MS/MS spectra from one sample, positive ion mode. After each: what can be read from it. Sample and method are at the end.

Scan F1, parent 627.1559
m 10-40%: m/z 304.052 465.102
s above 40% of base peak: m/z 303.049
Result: The ion is C27H31O17+. Class: Flavonoids. Retention 3.5 min.
Fragment ions: 303.049: C15H11O7+
Possible structures (probability): Delphinidin 3,5-diglucoside, OCC1OC(Oc2cc3c(OC4OC(CO)C(O)C(O)C4O)cc(O)cc3[o+]c2-c2cc(O)c(O)c(O)c2)C(O)C(O)C1O as [M]+, p=18% | q-Gal-glu, O=c1c(OC2OC(CO)C(O)C(O)C2O)c(-c2ccc(O)c(O)c2)oc2cc(OC3OC(CO)C(O)C(O)C3O)cc(O)c12 as [M+H]+, p=8% | none of these, p=74%

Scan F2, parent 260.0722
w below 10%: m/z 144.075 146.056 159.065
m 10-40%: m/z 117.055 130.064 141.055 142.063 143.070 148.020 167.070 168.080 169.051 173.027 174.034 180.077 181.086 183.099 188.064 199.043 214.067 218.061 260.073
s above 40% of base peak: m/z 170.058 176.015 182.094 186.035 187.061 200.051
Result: The ion is C14H14NO2S+. Retention 3.8 min.
Fragment ions: 130.064: C9H8N+ | 142.063: C10H8N+ | 148.020: C8H6NS+ | 168.080: C12H10N+ (loss of C2H4O2S) | 170.058: C11H8NO+ (loss of C3H6OS) | 174.034: C10H8NS+ (loss of C4H6O2) | 176.015: C9H6NOS+ (loss of C5H8O) | 180.077: C13H10N+ (loss of CH4O2S) | 182.094: C13H12N+ (loss of CH2O2S) | 186.035: C11H8NS+ (loss of C3H6O2) | 200.051: C12H10NS+ (loss of C2H4O2) | 214.067: C13H12NS+ (loss of CH2O2) | 218.061: C12H12NOS+ (loss of C2H2O) | 260.073: C14H14NO2S+ (precursor)

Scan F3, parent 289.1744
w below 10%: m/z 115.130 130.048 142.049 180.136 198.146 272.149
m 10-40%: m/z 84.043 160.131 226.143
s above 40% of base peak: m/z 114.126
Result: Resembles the [M+H]+ spectrum of gamma-Glutamylleucine (CC(C)CC(N=C(O)CCC(N)C(=O)O)C(=O)O, m/z 261.1445); the precursor differs by +C2H4. (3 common, 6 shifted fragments) Formula C13H24N2O5, [M+H]+. The scaffold is a hypothesis. Retention 3.9 min.
Fragment ions: 84.043: C4H6NO+ | 114.126: C7H16N+ | 130.048: C5H8NO3+ | 142.049: C6H8NO3+ | 160.131: C8H18NO2+ | 180.136: C11H18NO+ | 198.146: C11H20NO2+ (loss of C2H5NO3) | 226.143: C12H20NO3+ (loss of CH5NO2) | 272.149: C13H22NO5+ (loss of NH3)

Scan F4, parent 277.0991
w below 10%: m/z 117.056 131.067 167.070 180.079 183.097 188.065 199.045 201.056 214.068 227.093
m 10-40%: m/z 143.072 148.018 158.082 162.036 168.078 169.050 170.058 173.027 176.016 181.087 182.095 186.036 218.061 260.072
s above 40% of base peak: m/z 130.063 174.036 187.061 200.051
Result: Ion formula probably C14H17N2O2S+. This ion alone may not settle the call. Retention 3.9 min.
Fragment ions: 130.063: C9H8N+ | 162.036: C9H8NS+ | 168.078: C12H10N+ | 170.058: C11H8NO+ | 174.036: C10H8NS+ | 176.016: C9H6NOS+ | 180.079: C13H10N+ (loss of CH7NO2S) | 182.095: C13H12N+ (loss of CH5NO2S) | 186.036: C11H8NS+ (loss of C3H9NO2) | 200.051: C12H10NS+ (loss of C2H7NO2) | 214.068: C13H12NS+ (loss of CH5NO2) | 218.061: C12H12NOS+ (loss of C2H5NO) | 260.072: C14H14NO2S+ (loss of NH3)

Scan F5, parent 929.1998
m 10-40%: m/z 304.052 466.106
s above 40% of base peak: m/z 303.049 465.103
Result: The ion is C42H41O24+. Class: Flavonoids. Retention 4.1 min.
Fragment ions: 303.049: C15H11O7+

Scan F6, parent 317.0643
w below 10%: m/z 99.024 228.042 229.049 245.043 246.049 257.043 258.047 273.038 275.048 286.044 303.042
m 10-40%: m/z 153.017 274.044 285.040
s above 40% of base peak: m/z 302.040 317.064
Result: The ion is C16H13O7+. Class: Flavonoids. Retention 4.2 min.
Fragment ions: 153.017: C7H5O4+ | 229.049: C13H9O4+ (loss of C3H4O3) | 245.043: C13H9O5+ (loss of C3H4O2) | 257.043: C14H9O5+ (loss of C2H4O2) | 273.038: C14H9O6+ (loss of C2H4O) | 285.040: C15H9O6+ (loss of CH4O) | 317.064: C16H13O7+ (precursor)

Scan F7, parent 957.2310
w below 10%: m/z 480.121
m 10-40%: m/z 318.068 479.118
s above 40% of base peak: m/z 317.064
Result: The ion is C44H45O24+. Class: Flavonoids. Retention 4.2 min.
Fragment ions: 317.064: C16H13O7+
Possible structures for C22H22O12 [2M+H]+ (probability): Isorhamnetin-3-O-glucoside, COc1cc(-c2oc3cc(O)cc(O)c3c(=O)c2OC2OC(CO)C(O)C(O)C2O)ccc1O, p=9% | Rhamnetin 3-galactoside, COc1cc(O)c2c(=O)c(OC3OC(CO)C(O)C(O)C3O)c(-c3ccc(O)c(O)c3)oc2c1, p=5% | none of these, p=86%

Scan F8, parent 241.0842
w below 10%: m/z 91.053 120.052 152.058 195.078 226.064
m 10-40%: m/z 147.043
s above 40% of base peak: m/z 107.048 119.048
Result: The ion is C15H13O3+. Retention 4.4 min.
Fragment ions: 91.053: C7H7+ | 107.048: C7H7O+ | 119.048: C8H7O+ | 147.043: C9H7O2+ (loss of C6H6O) | 195.078: C14H11O+ (loss of CH2O2)
Possible structures for C15H12O3 [M+H]+ (probability): 3-(4-hydroxyphenyl)-2,3-dihydrochromen-4-one, O=C1c2ccccc2OCC1c1ccc(O)cc1, p=17% | 3-(4-hydroxyphenyl)-3,4-dihydrochromen-2-one, O=C1Oc2ccccc2CC1c1ccc(O)cc1, p=3% | none of these, p=80%

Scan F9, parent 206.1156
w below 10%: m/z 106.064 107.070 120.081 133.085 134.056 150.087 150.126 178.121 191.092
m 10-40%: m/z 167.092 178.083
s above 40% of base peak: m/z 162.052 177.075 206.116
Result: The ion is C12H16NO2+. Retention 4.4 min.
Fragment ions: 106.064: C7H8N+ | 120.081: C8H10N+ (loss of C4H6O2) | 150.126: C10H16N+ (loss of C2O2) | 162.052: C9H8NO2+ (loss of C3H8) | 178.083: C10H12NO2+ (loss of C2H4) | 178.121: C11H16NO+ (loss of CO) | 206.116: C12H16NO2+ (precursor)

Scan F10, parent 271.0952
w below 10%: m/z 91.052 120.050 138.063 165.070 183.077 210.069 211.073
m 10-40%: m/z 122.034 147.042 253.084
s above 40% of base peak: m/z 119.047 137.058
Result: The ion is C16H15O4+. Retention 4.4 min.
Fragment ions: 91.052: C7H7+ | 119.047: C8H7O+ | 137.058: C8H9O2+ | 147.042: C9H7O2+ | 165.070: C13H9+ | 183.077: C13H11O+ (loss of C3H4O3) | 211.073: C14H11O2+ (loss of C2H4O2) | 253.084: C16H13O3+ (loss of H2O)

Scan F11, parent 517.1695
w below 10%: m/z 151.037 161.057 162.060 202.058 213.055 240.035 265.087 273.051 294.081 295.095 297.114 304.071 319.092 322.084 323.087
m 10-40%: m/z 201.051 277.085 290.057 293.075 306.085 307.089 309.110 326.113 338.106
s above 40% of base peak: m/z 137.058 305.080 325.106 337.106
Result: The ion is C26H29O11+. Class: 2-arylbenzofuran flavonoids. Retention 4.7 min.
Fragment ions: 137.058: C8H9O2+ | 151.037: C8H7O3+ | 161.057: C10H9O2+ | 201.051: C12H9O3+ | 265.087: C10H17O8+ | 277.085: C18H13O3+ | 293.075: C18H13O4+ | 295.095: C18H15O4+ | 297.114: C11H21O9+ | 305.080: C19H13O4+ | 309.110: C19H17O4+ | 319.092: C20H15O4+ | 323.087: C19H15O5+ | 337.106: C20H17O5+

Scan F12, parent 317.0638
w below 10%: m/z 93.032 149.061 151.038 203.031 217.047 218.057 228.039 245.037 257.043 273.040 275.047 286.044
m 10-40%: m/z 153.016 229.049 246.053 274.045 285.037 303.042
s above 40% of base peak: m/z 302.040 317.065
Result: The ion is C16H13O7+. Class: Flavonoids. Retention 5.0 min.
Fragment ions: 93.032: C6H5O+ | 151.038: C8H7O3+ | 153.016: C7H5O4+ | 203.031: C11H7O4+ | 217.047: C12H9O4+ | 229.049: C13H9O4+ (loss of C3H4O3) | 257.043: C14H9O5+ (loss of C2H4O2) | 285.037: C15H9O6+ (loss of CH4O) | 317.065: C16H13O7+ (precursor)

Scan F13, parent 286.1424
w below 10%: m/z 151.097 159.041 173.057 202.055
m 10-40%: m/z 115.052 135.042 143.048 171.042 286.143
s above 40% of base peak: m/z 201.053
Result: Putatively Piperine (C17H19NO3, [M+H]+): O=C(C=CC=Cc1ccc2c(c1)OCO2)N1CCCCC1 No standard was run, so an isomer is possible. Belongs to Alkaloids and derivatives. Retention 6.0 min.
Fragment ions: 115.052: C9H7+ | 135.042: C8H7O2+ | 143.048: C10H7O+ | 159.041: C10H7O2+ | 171.042: C11H7O2+ | 173.057: C11H9O2+ | 201.053: C12H9O3+ (loss of C5H11N) | 286.143: C17H20NO3+ (precursor)

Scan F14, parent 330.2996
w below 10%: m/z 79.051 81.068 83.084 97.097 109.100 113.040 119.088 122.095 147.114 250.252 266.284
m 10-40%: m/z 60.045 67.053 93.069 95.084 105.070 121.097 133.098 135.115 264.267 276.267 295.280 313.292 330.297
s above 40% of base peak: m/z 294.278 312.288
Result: Likely formula C19H39NO3 ([M+H]+, ion C19H40NO3+). Retention 6.4 min.
Fragment ions: 60.045: C2H6NO+ | 67.053: C5H7+ | 81.068: C6H9+ | 83.084: C6H11+ | 93.069: C7H9+ | 95.084: C7H11+ | 105.070: C8H9+ | 109.100: C8H13+ | 122.095: C8H12N+ | 133.098: C10H13+ | 135.115: C10H15+ | 147.114: C11H15+ | 250.252: C17H32N+ (loss of C2H8O3) | 264.267: C18H34N+ (loss of CH6O3) | 266.284: C18H36N+ (loss of CH2O2 + H2O) | 276.267: C19H34N+ (loss of 3 H2O) | 294.278: C19H36NO+ (loss of 2 H2O) | 312.288: C19H38NO2+ (loss of H2O) | 330.297: C19H40NO3+ (precursor)

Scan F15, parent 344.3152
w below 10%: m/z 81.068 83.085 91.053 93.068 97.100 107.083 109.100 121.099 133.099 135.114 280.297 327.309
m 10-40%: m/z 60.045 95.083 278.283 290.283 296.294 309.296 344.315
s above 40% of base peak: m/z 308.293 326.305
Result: Likely formula C20H41NO3 ([M+H]+, ion C20H42NO3+). Retention 6.6 min.
Fragment ions: 60.045: C2H6NO+ | 81.068: C6H9+ | 83.085: C6H11+ | 91.053: C7H7+ | 93.068: C7H9+ | 95.083: C7H11+ | 97.100: C7H13+ | 107.083: C8H11+ | 109.100: C8H13+ | 121.099: C9H13+ | 133.099: C10H13+ | 135.114: C10H15+ | 278.283: C19H36N+ (loss of CH6O3) | 280.297: C19H38N+ (loss of CH2O2 + H2O) | 290.283: C20H36N+ (loss of 3 H2O) | 296.294: C19H38NO+ (loss of CH4O2) | 308.293: C20H38NO+ (loss of 2 H2O) | 326.305: C20H40NO2+ (loss of H2O) | 344.315: C20H42NO3+ (precursor)

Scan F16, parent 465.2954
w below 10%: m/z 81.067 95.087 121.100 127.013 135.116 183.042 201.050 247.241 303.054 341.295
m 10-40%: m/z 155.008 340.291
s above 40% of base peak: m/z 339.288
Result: Likely formula C23H45O7P ([M+H]+, ion C23H46O7P+). Class: Glycerophospholipids. Retention 7.9 min.
Fragment ions: 81.067: C6H9+ | 121.100: C9H13+ | 127.013: C2H8O4P+ | 135.116: C10H15+ | 155.008: C3H8O5P+ | 247.241: C18H31+ | 339.288: C21H39O3+
Possible structures for C23H45O7P [M+H]+ (probability): CCCCCCCCC=CCCCCCCCC(=O)OCC(O)COP(=O)(O)OCC, p=48% | CCCCCCCCC=CCCCCCCCC(=O)OCC(O)COP(=O)(OC)OC, p=19% | none of these, p=33%

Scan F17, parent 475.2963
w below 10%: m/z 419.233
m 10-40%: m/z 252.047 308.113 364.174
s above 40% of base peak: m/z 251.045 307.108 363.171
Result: Likely formula C28H43O4P ([M+H]+, ion C28H44O4P+). Class: Organic phosphoric acids and derivatives. Retention 8.2 min.
Fragment ions: 307.108: C16H20O4P+ | 363.171: C20H28O4P+ | 419.233: C24H36O4P+ (loss of C4H8)
Possible structures for C28H43O4P [M+H]+ (probability): bis(2,4-ditert-butylphenyl) hydrogen phosphate, CC(C)(C)c1ccc(OP(=O)(O)Oc2ccc(C(C)(C)C)cc2C(C)(C)C)c(C(C)(C)C)c1, p=30% | bis(2,6-ditert-butylphenyl) hydrogen phosphate, CC(C)(C)c1cccc(C(C)(C)C)c1OP(=O)(O)Oc1c(C(C)(C)C)cccc1C(C)(C)C, p=7% | CC(C)(C)CC(C)(C)c1ccc(OP(=O)(O)Oc2ccc(C(C)(C)CC(C)(C)C)cc2)cc1, p=4% | bis(3,5-ditert-butylphenyl) hydrogen phosphate, CC(C)(C)c1cc(OP(=O)(O)Oc2cc(C(C)(C)C)cc(C(C)(C)C)c2)cc(C(C)(C)C)c1, p=3% | none of these, p=56%

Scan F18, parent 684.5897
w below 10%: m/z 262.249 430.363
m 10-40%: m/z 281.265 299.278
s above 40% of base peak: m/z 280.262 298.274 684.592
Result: No confident match or formula. Retention 9.3 min.

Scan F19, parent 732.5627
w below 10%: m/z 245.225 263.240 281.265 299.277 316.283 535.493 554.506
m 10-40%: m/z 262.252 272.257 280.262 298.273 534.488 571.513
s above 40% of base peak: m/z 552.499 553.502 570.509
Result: Likely formula C40H77NO10 ([M+H]+, ion C40H78NO10+). Class: Sphingolipids. Retention 9.6 min.
Fragment ions: 245.225: C18H29+ | 262.252: C18H32N+ | 272.257: C16H34NO2+ | 280.262: C18H34NO+ | 298.273: C18H36NO2+ | 316.283: C18H38NO3+ | 534.488: C34H64NO3+ | 552.499: C34H66NO4+ | 570.509: C34H68NO5+

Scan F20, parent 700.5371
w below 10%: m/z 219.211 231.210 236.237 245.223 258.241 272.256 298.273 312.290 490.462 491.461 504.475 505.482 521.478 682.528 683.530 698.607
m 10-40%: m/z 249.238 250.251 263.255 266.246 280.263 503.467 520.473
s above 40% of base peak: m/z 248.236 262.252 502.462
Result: [M+H]+ of HexCer 33:2;O3, C39H73NO9. Retention 9.7 min.
Fragment ions: 219.211: C16H27+ | 231.210: C17H27+ | 236.237: C16H30N+ | 245.223: C18H29+ | 248.236: C17H30N+ | 250.251: C17H32N+ | 258.241: C15H32NO2+ | 262.252: C18H32N+ | 266.246: C17H32NO+ | 272.256: C16H34NO2+ | 280.263: C18H34NO+ | 298.273: C18H36NO2+ | 312.290: C19H38NO2+ | 491.461: C36H59+ | 502.462: C33H60NO2+ | 504.475: C33H62NO2+ | 520.473: C33H62NO3+

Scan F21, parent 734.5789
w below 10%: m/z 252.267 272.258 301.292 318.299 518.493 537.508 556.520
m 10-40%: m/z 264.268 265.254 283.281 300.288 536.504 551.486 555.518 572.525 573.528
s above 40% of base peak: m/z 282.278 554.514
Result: Likely formula C40H79NO10 ([M+H]+, ion C40H80NO10+). Class: Sphingolipids. Retention 9.9 min.
Fragment ions: 252.267: C17H34N+ | 264.268: C18H34N+ | 272.258: C16H34NO2+ | 282.278: C18H36NO+ | 300.288: C18H38NO2+ | 318.299: C18H40NO3+ | 536.504: C34H66NO3+ | 554.514: C34H68NO4+ | 572.525: C34H70NO5+

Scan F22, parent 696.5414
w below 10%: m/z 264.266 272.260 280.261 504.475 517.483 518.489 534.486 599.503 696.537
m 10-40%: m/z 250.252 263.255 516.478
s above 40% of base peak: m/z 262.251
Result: Likely formula C40H73NO8 ([M+H]+, ion C40H74NO8+). Class: Sphingolipids. Retention 10.0 min.
Fragment ions: 250.252: C17H32N+ | 262.251: C18H32N+ | 264.266: C18H34N+ | 280.261: C18H34NO+ | 504.475: C33H62NO2+ | 517.483: C31H65O5+ | 518.489: C34H64NO2+ | 534.486: C34H64NO3+ | 599.503: C39H67O4+ (loss of CH7NO4) | 696.537: C40H74NO8+ (precursor)

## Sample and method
Source given for the study: food metagenome
Mass spectrometer: maXis
Run details: method: dilution 1x
Data set: GFOP - subsets - Qemistree
Keywords: food, global foodomics
